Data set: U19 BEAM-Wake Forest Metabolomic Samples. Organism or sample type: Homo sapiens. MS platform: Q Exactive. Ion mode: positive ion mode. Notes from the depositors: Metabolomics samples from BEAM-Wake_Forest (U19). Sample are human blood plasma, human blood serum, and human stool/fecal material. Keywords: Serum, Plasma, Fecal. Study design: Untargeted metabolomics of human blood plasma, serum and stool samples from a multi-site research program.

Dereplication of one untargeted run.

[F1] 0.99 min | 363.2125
strong (>30%): 86.0965 [C5H12N+] 164.1071 [C10H14NO+] 200.1286 [C10H18NO3+] 309.1809 [C16H25N2O4+]
medium (5-30%): 72.0811 [C4H10N+] 84.0809 [C5H10N+] 96.0444 [C5H6NO+] 166.1229 [C10H16NO+] 186.1240 310.1841
Assignment: Ion C16H31N2O7+, likely [M+H]+ of C16H30N2O7; structure open.

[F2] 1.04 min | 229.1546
strong (>30%): 86.0965 [C5H12N+] 116.0707 [C5H10NO2+]
medium (5-30%): 70.0654 [C4H8N+] 97.0649 117.0740 133.1014 137.0601 155.0704 169.0860 229.1546 [precursor]
Assignment: Level 3: C11H20N2O3 | [M+H]+ | H-Ile-Pro-OH or isomer | C1CC(C(=O)O)N(C(=O)C(N)C(C)CC)C1 The spectrum does not separate it from Leucylproline (CC(C)CC(N)C(=O)N1CCCC1C(=O)O). Class: Organic acids and derivatives > Carboxylic acids and derivatives.

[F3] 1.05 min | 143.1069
strong (>30%): 71.0494 [C4H7O+] 85.0649 [C5H9O+] 107.0856 [C8H11+] 125.0963 [C8H13O+]
medium (5-30%): 55.0547 [C4H7+] 57.0703 [C4H9+] 73.0650 [C4H9O+] 83.0856 [C6H11+] 97.1012 [C7H13+] 143.1069 [precursor]
Assignment: Composition C8H15O2+; not identified further.

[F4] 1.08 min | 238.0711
strong (>30%): 114.0552 [C5H8NO2+] 142.0501 [C6H8NO3+] 192.0658 [C10H10NO3+]
medium (5-30%): 68.0498 [C4H6N+] 84.0445 [C4H6NO+] 89.0598 133.0863 143.0534 164.0706 [C9H10NO2+] 238.0710 [precursor]
Assignment: Composition C11H12NO5+; not identified further. Likely class: Carboxylic acids and derivatives.

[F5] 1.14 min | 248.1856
strong (>30%): 85.0649 [C5H9O+] 121.1014 [C9H13+] 167.1068 [C10H15O2+] 224.9273
medium (5-30%): 81.0336 [C5H5O+] 109.0649 [C7H9O+] 111.0806 [C7H11O+] 120.0810 149.0962 [C10H13O+] 185.1178 [C10H17O3+]
Assignment: Composition C12H26NO4+; not identified further.

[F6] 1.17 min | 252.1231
strong (>30%): 252.1230 [precursor]
medium (5-30%): 84.0807 [C5H10N+] 86.0964 [C5H12N+] 87.0441 [C4H7O2+] 89.0597 [C4H9O2+] 101.0599 [C5H9O2+] 152.0531 152.0705 [C8H10NO2+]
weak (<5%): 103.0389 [C4H7O3+] 220.0968 [C12H14NO3+]
Assignment: Composition C13H18NO4+; not identified further.

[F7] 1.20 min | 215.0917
strong (>30%): 155.0704 [C8H11O3+]
medium (5-30%): 81.0700 [C6H9+] 95.0492 [C6H7O+] 109.0649 [C7H9O+] 137.0601 [C8H9O2+] 143.9568 151.0756 [C9H11O2+] 169.0859 [C9H13O3+] 197.0813 [C10H13O4+] 199.0968
Assignment: Best formula C10H14O5 as [M+H]+; not identified further.

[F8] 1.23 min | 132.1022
strong (>30%): 86.0965 [C5H12N+]
medium (5-30%): 69.0702 [C5H9+] 72.9374 87.0998 90.9477 113.9638
Assignment: Ion C6H14NO2+, likely [M+H]+ of C6H13NO2; structure open. Likely class: Carboxylic acids and derivatives.
Ranked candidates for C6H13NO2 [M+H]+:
  Leucine, CC(C)CC(N)C(=O)O, p=0.23
  Isoleucine, CCC(C)C(N)C(=O)O, p=0.12
  Norleucine, CCCCC(N)C(=O)O, p=0.05
  something else, p=0.60

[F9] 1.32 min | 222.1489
strong (>30%): 122.0966 [C8H12N+] 222.1488 [precursor]
medium (5-30%): 55.0547 [C4H7+] 101.0598 [C5H9O2+]
weak (<5%): 123.0999
Assignment: Composition C13H20NO2+; not identified further.

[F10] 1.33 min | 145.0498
strong (>30%): 99.0441 [C5H7O2+]
medium (5-30%): 71.0495 [C4H7O+] 81.0337 [C5H5O+] 84.9598 85.0285 [C4H5O2+] 100.1121 121.9664 122.0194 127.0392 [C6H7O3+] 145.0498 [precursor]
Assignment: Composition C6H9O4+; not identified further.

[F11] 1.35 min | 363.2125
strong (>30%): 86.0965 [C5H12N+] 200.1286 [C10H18NO3+] 309.1809 [C16H25N2O4+]
medium (5-30%): 72.0810 [C4H10N+] 150.0914 [C9H12NO+] 164.1071 [C10H14NO+] 166.1229 [C10H16NO+] 186.1130 [C9H16NO3+] 310.1845 345.2021 [C16H29N2O6+]
Assignment: Ion C16H31N2O7+, likely [M+H]+ of C16H30N2O7; structure open.

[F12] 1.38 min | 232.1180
strong (>30%): 155.0703 [C8H11O3+] 197.0813 [C10H13O4+]
medium (5-30%): 72.0810 86.0964 95.0491 [C6H7O+] 109.0650 [C7H9O+] 151.0754 [C9H11O2+] 153.0912 [C9H13O2+] 169.0860 [C9H13O3+] 179.0704 [C10H11O3+]
Assignment: Ion C10H18NO5+, likely [M+NH4]+ of C10H14O5; structure open.

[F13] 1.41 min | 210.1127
strong (>30%): 96.0444 [C5H6NO+] 105.0336 [C7H5O+] 149.0598 [C9H9O2+] 210.1127 [precursor]
medium (5-30%): 87.0441 [C4H7O2+] 113.9638 133.0651 [C9H9O+] 170.9142 187.9173 193.9304
Assignment: Composition C11H16NO3+; not identified further.
Ranked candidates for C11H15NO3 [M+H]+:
  N,N-bis(2-hydroxyethyl)benzamide, O=C(c1ccccc1)N(CCO)CCO, p=0.22
  something else, p=0.78

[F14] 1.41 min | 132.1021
strong (>30%): 72.9374 86.0965 [C5H12N+] 113.9639
medium (5-30%): 69.0702 [C5H9+] 87.0999 90.9477
Assignment: Ion C6H14NO2+, likely [M+H]+ of C6H13NO2; structure open. Likely class: Carboxylic acids and derivatives.
Ranked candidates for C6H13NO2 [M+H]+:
  Leucine, CC(C)CC(N)C(=O)O, p=0.22
  Isoleucine, CCC(C)C(N)C(=O)O, p=0.12
  Norleucine, CCCCC(N)C(=O)O, p=0.05
  something else, p=0.61

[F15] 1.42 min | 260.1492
strong (>30%): 86.0601 [C4H8NO+] 95.0492 [C6H7O+] 143.1069 [C8H15O2+] 153.0910 [C9H13O2+] 220.1178 [C9H18NO5+]
medium (5-30%): 86.0966 [C5H12N+] 109.0651 [C7H9O+] 149.0964 [C10H13O+] 151.0755 [C9H11O2+] 197.1287
Assignment: Composition C12H22NO5+; not identified further.

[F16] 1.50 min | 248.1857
strong (>30%): 85.0649 [C5H9O+] 167.1068 [C10H15O2+] 185.1176 [C10H17O3+]
medium (5-30%): 107.0857 [C8H11+] 121.0763 121.1014 [C9H13+] 149.0964 [C10H13O+] 167.0704 213.0761 224.9276
Assignment: Ion C12H26NO4+, likely [M+NH4]+ of C12H22O4; structure open.

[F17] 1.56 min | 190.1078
strong (>30%): 127.0757 [C7H11O2+] 137.0601 [C8H9O2+] 155.0704 [C8H11O3+] 173.0811 [C8H13O4+]
medium (5-30%): 81.0701 [C6H9+] 109.0650 [C7H9O+] 111.0441 [C6H7O2+] 155.1070 162.0551 167.9772
Assignment: Composition C8H16NO4+; not identified further.

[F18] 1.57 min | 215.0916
strong (>30%): 93.0699 [C7H9+] 109.0649 [C7H9O+] 133.0650 [C9H9O+] 135.0807 [C9H11O+] 139.0756 [C8H11O2+] 151.0755 [C9H11O2+] 153.0912 [C9H13O2+] 155.0703 [C8H11O3+] 179.0707 [C10H11O3+] 181.0861
Assignment: Formula only (level 4): C10H14O5, [M+H]+.

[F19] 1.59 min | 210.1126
strong (>30%): 96.0444 [C5H6NO+] 105.0336 [C7H5O+] 149.0599 [C9H9O2+] 210.1128 [precursor]
medium (5-30%): 87.0441 [C4H7O2+] 113.9639 165.1023 187.9172 193.0976 193.9304
Assignment: Composition C11H16NO3+; not identified further.

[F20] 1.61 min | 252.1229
strong (>30%): 252.1230 [precursor]
medium (5-30%): 72.0810 [C4H10N+] 84.0809 [C5H10N+] 86.0964 [C5H12N+] 87.0441 [C4H7O2+] 235.0600
weak (<5%): 123.0441 [C7H7O2+] 148.0758 [C9H10NO+] 180.1021 [C10H14NO2+] 189.0549 [C11H9O3+]
Assignment: Composition C13H18NO4+; not identified further.
